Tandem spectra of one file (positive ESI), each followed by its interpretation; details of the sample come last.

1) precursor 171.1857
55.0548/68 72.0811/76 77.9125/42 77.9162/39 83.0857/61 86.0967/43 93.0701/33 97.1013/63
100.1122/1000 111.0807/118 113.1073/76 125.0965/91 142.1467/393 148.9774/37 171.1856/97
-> The ion is C10H23N2+. It comes off at 3.7 min.
Peak formulas, by exact mass: 55.0548 C4H7+; 72.0811 C4H10N+ (loss of C6H13N); 83.0857 C6H11+ (loss of C4H12N2); 86.0967 C5H12N+ (loss of C5H11N); 97.1013 C7H13+ (loss of C3H10N2); 100.1122 C6H14N+ (loss of C4H9N); 113.1073 C6H13N2+ (loss of C4H10); 171.1856 C10H23N2+ (precursor)

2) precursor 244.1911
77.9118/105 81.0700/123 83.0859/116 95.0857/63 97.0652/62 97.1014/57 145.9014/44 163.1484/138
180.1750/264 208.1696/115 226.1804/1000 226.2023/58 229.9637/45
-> Ion C13H26NO3+, likely [M+H]+ of C13H25NO3; structure open. Class: Fatty Acyls. It comes off at 3.8 min.
Peak formulas, by exact mass: 81.0700 C6H9+; 83.0859 C6H11+; 95.0857 C7H11+; 97.0652 C6H9O+; 97.1014 C7H13+; 163.1484 C12H19+ (loss of CH7NO3); 180.1750 C12H22N+ (loss of CH2O2 + H2O); 208.1696 C13H22NO+ (loss of 2 H2O); 226.1804 C13H24NO2+ (loss of H2O)
Possible structures for C13H25NO3 [M+H]+ (probability): 13-amino-13-oxotridecanoic acid, NC(=O)CCCCCCCCCCCC(=O)O (in silico), p=21%; none of these, p=79%

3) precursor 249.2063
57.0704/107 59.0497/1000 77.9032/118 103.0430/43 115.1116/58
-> Ion C13H29O4+, likely [M+H]+ of C13H28O4; structure open. It comes off at 4.0 min.
Peak formulas, by exact mass: 57.0704 C4H9+; 59.0497 C3H7O+; 115.1116 C7H15O+
Possible structures for C13H28O4 [M+H]+ (probability): Tripropylene glycol butyl ether, CCCCOC(CC)OC(C)COC(O)CC, p=25%; 3-[3-(3-butoxypropoxy)propoxy]propan-1-ol, CCCCOCCCOCCCOCCCO, p=9%; CC(C)(C)OCCCOCCCOCCCO, p=9%; 1-[3-(3-butoxypropoxy)propoxy]propan-2-ol, CCCCOCCCOCCCOCC(C)O, p=4%; none of these, p=53%

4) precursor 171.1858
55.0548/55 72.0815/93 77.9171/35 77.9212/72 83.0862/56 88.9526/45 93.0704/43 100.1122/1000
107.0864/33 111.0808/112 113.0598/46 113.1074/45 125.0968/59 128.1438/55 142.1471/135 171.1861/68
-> The ion is C10H23N2+. It comes off at 5.0 min.
Peak formulas, by exact mass: 55.0548 C4H7+; 72.0815 C4H10N+ (loss of C6H13N); 83.0862 C6H11+ (loss of C4H12N2); 93.0704 C7H9+ (loss of C3H14N2); 100.1122 C6H14N+ (loss of C4H9N); 113.1074 C6H13N2+ (loss of C4H10); 128.1438 C8H18N+ (loss of C2H5N); 171.1861 C10H23N2+ (precursor)

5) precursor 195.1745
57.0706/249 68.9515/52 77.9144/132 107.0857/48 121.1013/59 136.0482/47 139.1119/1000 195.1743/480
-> The ion is C13H23O+. It comes off at 5.2 min.
Peak formulas, by exact mass: 57.0706 C4H9+; 107.0857 C8H11+ (loss of C5H12O); 121.1013 C9H13+ (loss of C4H10O); 139.1119 C9H15O+ (loss of C4H8); 195.1743 C13H23O+ (precursor)

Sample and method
Instrument: Q Exactive
Study design: Skin swabs from palms, back of hand and forehead were compared between people working in a pharmacy and people in a controlled environment. The study looks at possible drug contamination on skin.
Run type: blank
Dataset: Pharm vs Control Skin study
